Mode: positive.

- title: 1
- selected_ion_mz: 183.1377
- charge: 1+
	[81.0699:41] (C6H9+ (C5H10O2 lost))
	[85.0648:15] (C5H9O+ (C6H10O lost))
	[93.0698:37] (C7H9+ (C4H10O2 lost))
	[95.0490:22] (C6H7O+ (C5H12O lost))
	[95.0854:30] (C7H11+ (C4H8O2 lost))
	[97.0647:100] (C6H9O+ (C5H10O lost))
	[99.0439:86] (C5H7O2+ (C6H12 lost))
	[99.0803:65] (C6H11O+ (C5H8O lost))
	[105.0698:18] (C8H9+ (C3H10O2 lost))
	[109.0647:16] (C7H9O+ (C4H10O lost))
	[109.1011:15] (C8H13+ (C3H6O2 lost))
	[111.0803:25] (C7H11O+ (C4H8O lost))
	[119.0854:14] (C9H11+ (C2H8O2 lost))
	[123.0802:35] (C8H11O+ (C3H8O lost))
	[125.0595:21] (C7H9O2+ (C4H10 lost))
	[127.0752:20] (C7H11O2+ (C4H8 lost))
	[137.0959:27] (C9H13O+ (C2H6O lost))
	[137.1323:23] (C10H17+ (CH2O2 lost))
	[155.1052:18]
	[165.0907:30]
	[165.1272:23] (C11H17O+ (H2O lost))
	[183.1374:85] (C11H19O2+ (precursor))
The ion is C11H19O2+. (p = 1.00). Elutes at 2.2 min.

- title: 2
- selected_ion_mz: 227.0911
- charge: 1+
	[97.0647:8] (C6H9O+ (C5H6O4 lost))
	[101.0596:10] (C5H9O2+ (C6H6O3 lost))
	[109.0648:13] (C7H9O+ (C4H6O4 lost))
	[111.0804:8] (C7H11O+ (C4H4O4 lost))
	[135.0441:8] (C8H7O2+ (C3H8O3 lost))
	[137.0595:8] (C8H9O2+ (C3H6O3 lost))
	[139.0752:33] (C8H11O2+ (C3H4O3 lost))
	[152.0466:10] (C8H8O3+•)
	[155.0701:9] (C8H11O3+ (C3H4O2 lost))
	[163.0388:12] (C9H7O3+ (C2H8O2 lost))
	[163.1116:14]
	[166.0623:27] (C9H10O3+•)
	[167.0701:100] (C9H11O3+ (C2H4O2 lost))
	[167.1065:48]
	[178.0623:74] (C10H10O3+•)
	[181.0857:25] (C10H13O3+ (CH2O2 lost))
	[183.0652:9] (C9H11O4+ (C2H4O lost))
	[191.1055:9]
	[195.0650:21] (C10H11O4+ (CH4O lost))
	[209.0808:41] (C11H13O4+ (H2O lost))
	[209.1166:36]
	[227.0900:22] (C11H15O5+ (precursor))
The ion is C11H15O5+. (p = 1.00). Elutes at 2.1 min.

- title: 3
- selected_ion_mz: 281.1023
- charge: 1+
	[81.0335:96] (C5H5O+)
	[96.0442:16]
	[178.0620:14] (C10H10O3+•)
	[181.0857:19] (C10H13O3+ (C4H4O3 lost))
	[191.0338:14] (C10H7O4+ (C4H10O2 lost))
	[191.0698:37] (C11H11O3+ (C3H6O3 lost))
	[192.0780:19] (C11H12O3+•)
	[204.0780:41] (C12H12O3+•)
	[205.0494:18] (C11H9O4+ (C3H8O2 lost))
	[206.0570:21] (C11H10O4+•)
	[207.1008:14] (C12H15O3+ (C2H2O3 lost))
	[209.0804:22] (C11H13O4+ (C3H4O2 lost))
	[219.0648:28] (C12H11O4+ (C2H6O2 lost))
	[220.0729:31] (C12H12O4+•)
	[221.0806:86] (C12H13O4+ (C2H4O2 lost))
	[222.0838:18]
	[223.0955:16] (C12H15O4+ (C2H2O2 lost))
	[234.0882:21] (C13H14O4+•)
	[235.0958:39] (C13H15O4+ (CH2O2 lost))
	[235.1440:15]
	[263.0910:100] (C14H15O5+ (H2O lost))
	[281.1007:22] (C14H17O6+ (precursor))
The ion is C14H17O6+. (p = 0.99). Elutes at 2.1 min.

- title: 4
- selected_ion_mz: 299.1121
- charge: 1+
	[99.0438:12] (C5H7O2+)
	[177.0544:10] (C10H9O3+ (C4H10O4 lost))
	[181.0853:14] (C10H13O3+ (C4H6O4 lost))
	[182.0572:39] (C9H10O4+•)
	[191.0700:14] (C11H11O3+ (C3H8O4 lost))
	[192.0780:100] (C11H12O3+•)
	[193.0494:11] (C10H9O4+ (C4H10O3 lost))
	[194.0572:56] (C10H10O4+•)
	[195.1011:26] (C11H15O3+ (C3H4O4 lost))
	[197.0807:68] (C10H13O4+ (C4H6O3 lost))
	[208.0730:41] (C11H12O4+•)
	[209.0804:22] (C11H13O4+ (C3H6O3 lost))
	[220.0730:40] (C12H12O4+•)
	[221.0443:12] (C11H9O5+ (C3H10O2 lost))
	[223.0963:46] (C12H15O4+ (C2H4O3 lost))
	[233.0805:11] (C13H13O4+ (CH6O3 lost))
	[235.0963:58] (C13H15O4+ (CH2O2 + H2O lost))
	[236.0675:52] (C12H12O5+•)
	[251.0912:93] (C13H15O5+ (CH4O2 lost))
	[263.0912:26] (C14H15O5+ (2 H2O lost))
	[281.1011:19] (C14H17O6+ (H2O lost))
	[281.1367:20]
The ion is C14H19O7+. (p = 0.99). Elutes at 2.1 min.

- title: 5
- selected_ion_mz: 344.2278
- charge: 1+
	[86.0964:5]
	[89.0597:100] (C4H9O2+)
	[133.0858:52] (C6H13O3+)
	[177.1120:11] (C8H17O4+ (C6H17NO4 lost))
	[327.2010:24] (C14H31O8+ (NH3 lost))
C14H30O8, seen as [M+NH4]+; assigned to heptaethylene glycol, OCCOCCOCCOCCOCCOCCOCCO. (p = 0.96). Elutes at 2.2 min.
Candidates for C14H30O8 [M+NH4]+, with the chance of each: heptaethylene glycol, OCCOCCOCCOCCOCCOCCOCCO: 0.96 | not listed: 0.04

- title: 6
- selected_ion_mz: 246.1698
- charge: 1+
	[81.0337:7] (C5H5O+ (C7H19NO3 lost))
	[122.0599:100] (C7H8NO+ (C5H16O3 lost))
	[168.1098:6]
	[187.1326:8] (C10H19O3+ (C2H5NO lost))
	[210.1211:5]
	[228.1024:5]
The ion is C12H24NO4+. (p = 0.97). Elutes at 2.1 min.

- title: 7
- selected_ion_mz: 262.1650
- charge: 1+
	[81.0335:14] (C5H5O+ (C7H19NO4 lost))
	[81.0700:38] (C6H9+ (C6H15NO5 lost))
	[101.0596:26] (C5H9O2+ (C7H15NO3 lost))
	[104.0704:11]
	[111.0803:10] (C7H11O+ (C5H13NO4 lost))
	[129.0545:16] (C6H9O3+ (C6H15NO2 lost))
	[139.0753:11] (C8H11O2+ (C4H13NO3 lost))
	[149.0957:11] (C10H13O+ (C2H11NO4 lost))
	[163.1114:23] (C11H15O+ (CH9NO4 lost))
	[167.1066:56] (C10H15O2+ (C2H9NO3 lost))
	[179.1070:25] (C11H15O2+ (CH9NO3 lost))
	[181.1214:11] (C11H17O2+ (CH7NO3 lost))
	[188.1069:17]
	[190.0607:11]
	[191.1065:27] (C12H15O2+ (H9NO3 lost))
	[197.1171:28] (C11H17O3+ (CH7NO2 lost))
	[209.1168:100] (C12H17O3+ (2 H2O + NH3 lost))
	[216.0656:15]
	[216.1017:34]
	[227.1277:23] (C12H19O4+ (H2O + NH3 lost))
	[244.0962:40]
	[245.1376:51] (C12H21O5+ (NH3 lost))
Ion C12H24NO5+, likely [M+NH4]+ of C12H20O5; structure open. (p = 0.97). Elutes at 2.3 min.

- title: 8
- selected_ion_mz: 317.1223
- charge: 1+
	[81.0336:16] (C5H5O+)
	[97.0284:8] (C5H5O2+)
	[102.0913:27]
	[103.0944:11]
	[153.0546:12] (C8H9O3+ (C6H12O5 lost))
	[167.0702:32] (C9H11O3+ (C5H10O5 lost))
	[170.0572:14] (C8H10O4+•)
	[178.0623:27] (C10H10O3+•)
	[181.0853:11] (C10H13O3+ (C4H8O5 lost))
	[182.0571:49] (C9H10O4+•)
	[185.0805:23] (C9H13O4+ (C5H8O4 lost))
	[194.0571:100] (C10H10O4+•)
	[197.0806:88] (C10H13O4+ (C4H8O4 lost))
	[209.0805:64] (C11H13O4+ (C3H8O4 lost))
	[219.1011:9] (C13H15O3+ (CH6O5 lost))
	[220.0728:11] (C12H12O4+•)
	[221.0804:14] (C12H13O4+ (C2H8O4 lost))
	[227.0912:15] (C11H15O5+ (C3H6O3 lost))
	[235.0959:18] (C13H15O4+ (CH6O4 lost))
	[251.0907:16] (C13H15O5+ (CH6O3 lost))
	[263.0912:36] (C14H15O5+ (3 H2O lost))
	[281.1011:19] (C14H17O6+ (2 H2O lost))
Ion C14H21O8+, likely [M+H]+ of C14H20O8; structure open. (p = 0.97). Elutes at 2.1 min.

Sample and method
Source given for the study: Homo sapiens
Mass spectrometer: Q Exactive
Preparation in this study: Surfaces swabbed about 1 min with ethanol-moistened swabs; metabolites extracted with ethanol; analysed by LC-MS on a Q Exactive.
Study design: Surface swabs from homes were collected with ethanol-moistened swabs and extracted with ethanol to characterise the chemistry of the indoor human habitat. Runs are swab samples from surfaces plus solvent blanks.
Material: surface swab
Setting: house
Extract: ethanol
Title: Homechem LCMS data
Keywords: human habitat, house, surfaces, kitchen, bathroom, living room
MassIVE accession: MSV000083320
